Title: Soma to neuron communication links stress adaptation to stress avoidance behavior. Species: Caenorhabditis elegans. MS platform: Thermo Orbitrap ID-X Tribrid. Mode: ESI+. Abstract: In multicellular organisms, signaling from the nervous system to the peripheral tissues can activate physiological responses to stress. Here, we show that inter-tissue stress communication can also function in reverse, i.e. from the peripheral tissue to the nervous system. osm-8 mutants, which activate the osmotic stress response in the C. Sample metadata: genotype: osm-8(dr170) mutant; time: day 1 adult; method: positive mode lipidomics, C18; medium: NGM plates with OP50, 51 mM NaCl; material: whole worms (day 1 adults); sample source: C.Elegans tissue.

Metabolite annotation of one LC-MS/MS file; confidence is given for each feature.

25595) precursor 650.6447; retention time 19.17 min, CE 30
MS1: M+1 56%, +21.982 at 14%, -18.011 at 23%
(88.1123 8.9%) <C5H14N+>, (104.8735 4.1%), (124.0555 5.0%), (238.2527 9.0%) <C16H32N+>, (250.2526 100.0%) <C17H32N+>,
(264.2639 4.7%), (268.2642 12.3%), (632.6318 7.3%) <C42H82NO2+ loss of H2O>
ID: C42H84NO3+; most likely C42H83NO3 as [M+H]+. No structure assigned.

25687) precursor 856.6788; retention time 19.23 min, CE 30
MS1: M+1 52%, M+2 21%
(95.0852 16.0%) <C7H11+>, (108.8501 9.1%), (143.8118 9.4%), (184.0747 9.6%) <C12H10NO+>, (477.2034 9.5%),
(715.6598 100.0%) <C47H87O4+ loss of C2H8NO4P>, (716.6634 22.9%)
ID: The ion is C49H95NO8P+. Likely class: Glycerophospholipids.

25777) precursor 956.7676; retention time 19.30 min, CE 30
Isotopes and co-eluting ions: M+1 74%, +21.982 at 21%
(287.1076 6.3%), (310.3114 24.0%), (549.4866 100.0%) <C35H65O4+>, (550.4955 9.2%) <C31H69NO4P+>, (563.5172 6.9%),
(941.2827 6.1%)
ID: The ion is C55H107NO9P+.

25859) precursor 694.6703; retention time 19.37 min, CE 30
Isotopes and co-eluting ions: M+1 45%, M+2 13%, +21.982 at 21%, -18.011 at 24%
(88.1118 2.6%), (238.2526 23.9%) <C16H32N+>, (250.2526 100.0%) <C17H32N+>, (251.2572 3.9%), (268.2632 14.7%) <C17H34NO+>,
(426.4298 2.1%), (646.6497 4.5%) <C43H84NO2+ loss of CH4O2>, (658.6487 12.2%) <C44H84NO2+ loss of 2 H2O>, (676.6597 4.1%) <C44H86NO3+ loss of H2O>
ID: C44H88NO4+; most likely C44H87NO4 as [M+H]+. No structure assigned. Likely class: Sphingolipids.

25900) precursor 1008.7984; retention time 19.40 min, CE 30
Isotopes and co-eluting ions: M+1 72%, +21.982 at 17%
(107.0866 4.1%), (109.1011 7.5%) <C8H13+>, (121.1013 4.9%) <C9H13+>, (123.1169 5.9%) <C9H15+>, (131.9412 4.1%),
(132.1548 4.0%), (137.1328 3.5%), (263.2389 7.1%), (265.2537 5.1%), (310.3109 38.5%),
(333.8944 3.8%), (408.2931 4.3%), (601.5186 100.0%) <C39H69O4+>, (602.5256 7.2%) <C35H73NO4P+>, (603.5277 4.1%)
ID: The ion is C59H111NO9P+.

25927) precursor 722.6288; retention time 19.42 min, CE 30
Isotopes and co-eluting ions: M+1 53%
(81.0697 12.2%) <C6H9+>, (83.0854 10.9%) <C6H11+>, (85.0646 22.4%) <C5H9O+>, (88.1119 4.6%), (93.0695 3.1%),
(95.0854 17.8%) <C7H11+>, (97.1010 10.0%) <C7H13+>, (107.0853 3.6%), (109.1009 13.5%) <C8H13+>, (111.1165 4.8%) <C8H15+>,
(121.1009 10.4%) <C9H13+>, (123.1166 6.5%) <C9H15+>, (135.1166 10.5%) <C10H15+>, (137.1321 3.4%), (149.1322 6.9%) <C11H17+>,
(151.1481 3.5%), (159.1014 4.5%) <C8H15O3+>, (163.1483 3.0%), (177.1634 2.4%), (233.2265 5.1%) <C17H29+>,
(251.2367 4.7%) <C17H31O+>, (261.2570 3.1%), (279.2686 5.7%) <C19H35O+>, (353.3062 2.2%), (409.3310 100.0%) <C25H45O4+>,
(410.3348 6.7%), (437.3623 83.7%) <C27H49O4+>, (438.3664 4.8%), (493.4257 3.4%), (603.5344 67.3%) <C39H71O4+ loss of C5H13NO2>,
(604.5365 7.1%)
ID: Ion formula probably C44H84NO6+.

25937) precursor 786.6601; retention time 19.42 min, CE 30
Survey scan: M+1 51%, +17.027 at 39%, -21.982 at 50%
(83.0856 45.4%) <C6H11+>, (88.1120 35.6%) <C5H14N+>, (93.0697 54.7%) <C7H9+>, (95.0855 31.8%) <C7H11+>, (109.1009 41.8%) <C8H13+>,
(121.1011 67.3%) <C9H13+>, (123.1168 29.1%) <C9H15+>, (135.1168 48.0%) <C10H15+>, (184.0729 54.2%) <C9H12O4+•>, (185.2012 24.1%),
(205.1959 38.5%), (215.1789 30.2%) <C16H23+>, (297.2433 68.3%), (381.1763 24.5%), (393.8300 25.6%),
(519.4403 77.0%) <C33H59O4+>, (529.4241 100.0%) <C34H57O4+>, (557.4528 57.7%)
ID: Level 4: C49H88NO6+.

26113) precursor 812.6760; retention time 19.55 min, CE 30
(91.0541 42.6%) <C7H7+>, (93.0697 38.3%) <C7H9+>, (95.0853 60.1%) <C7H11+>, (105.0696 37.0%) <C8H9+>, (107.0856 35.6%) <C8H11+>,
(109.1011 52.3%) <C8H13+>, (110.1290 23.1%), (119.0859 33.7%) <C9H11+>, (121.1012 54.9%) <C9H13+>, (123.1163 23.1%) <C9H15+>,
(135.1168 40.5%) <C10H15+>, (147.1171 27.0%) <C11H15+>, (149.1327 31.8%) <C11H17+>, (161.1323 36.3%) <C12H17+>, (189.1630 21.4%) <C14H21+>,
(197.0814 81.6%) <C10H13O4+>, (297.2430 65.0%), (339.9425 20.5%), (343.7074 20.4%), (493.4261 25.0%) <C34H55NO+•>,
(519.4401 100.0%) <C33H59O4+>, (547.4803 36.3%), (555.4421 92.6%), (605.8386 23.1%), (662.1972 21.1%)
ID: The ion is C51H90NO6+. Likely class: Glycerolipids.

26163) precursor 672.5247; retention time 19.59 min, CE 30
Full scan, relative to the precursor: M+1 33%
(88.1121 34.3%), (89.0594 100.0%) <C4H9O2+>, (133.0856 98.4%) <C6H13O3+>, (134.9877 19.2%), (150.9799 22.0%),
(177.1128 37.4%), (225.8327 22.0%), (330.1098 21.5%), (388.3214 23.8%)
ID: The ion is C34H74NO11+.

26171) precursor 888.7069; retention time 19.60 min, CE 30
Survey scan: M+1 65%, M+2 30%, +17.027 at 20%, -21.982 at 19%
(93.0701 50.8%) <C7H9+>, (95.0856 86.7%) <C7H11+>, (109.1011 42.9%) <C8H13+>, (117.0697 58.3%) <C9H9+>, (119.0860 81.2%) <C9H11+>,
(121.1014 39.1%) <C9H13+>, (131.0855 86.2%) <C10H11+>, (145.1014 58.8%) <C11H13+>, (159.1172 34.2%) <C12H15+>, (176.9186 26.6%),
(201.1638 100.0%) <C15H21+>, (285.2433 96.3%), (569.4606 90.3%), (575.5038 66.4%) <C37H67O4+>, (603.4921 29.0%)
ID: Ion formula probably C57H94NO6+.

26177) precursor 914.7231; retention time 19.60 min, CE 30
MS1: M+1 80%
(97.0652 21.4%) <C6H9O+>, (97.1003 20.7%) <C7H13+>, (105.0701 53.4%) <C8H9+>, (107.0859 24.4%) <C8H11+>, (109.1013 25.8%) <C8H13+>,
(117.0701 55.3%) <C9H9+>, (119.0857 64.9%) <C9H11+>, (121.1013 42.1%) <C9H13+>, (123.1166 24.0%) <C9H15+>, (130.0358 15.7%),
(131.0859 70.4%) <C10H11+>, (133.1010 42.2%) <C10H13+>, (135.1174 40.6%) <C10H15+>, (143.0852 20.3%) <C11H11+>, (145.1013 54.9%) <C11H13+>,
(157.1005 23.1%) <C12H13+>, (159.1168 37.2%) <C12H15+>, (161.1320 20.4%) <C12H17+>, (173.1322 26.8%) <C13H17+>, (175.1471 20.1%) <C13H19+>,
(185.1329 35.5%) <C14H17+>, (197.1336 17.4%), (201.1645 73.5%), (267.2117 27.1%), (311.2573 100.0%) <C19H35O3+>,
(595.4752 78.3%) <C42H61NO+•>
ID: The ion is C59H96NO6+. Likely class: Glycerolipids.

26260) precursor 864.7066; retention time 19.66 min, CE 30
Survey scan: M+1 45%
(95.0852 28.7%) <C7H11+>, (109.1016 37.3%) <C8H13+>, (117.0702 24.6%) <C9H9+>, (121.1011 25.5%) <C9H13+>, (131.0851 24.2%) <C10H11+>,
(135.1167 40.7%) <C10H15+>, (135.8680 21.6%), (137.9576 18.5%), (147.1161 26.6%) <C11H15+>, (159.1177 21.9%),
(222.9360 17.9%), (252.8057 20.2%), (509.9605 20.7%), (544.6260 17.7%), (545.4548 100.0%) <C35H61O4+>,
(567.4487 30.9%) <C33H61NO6+•>, (621.4871 22.4%) <C41H65O4+>
ID: The ion is C55H94NO6+.
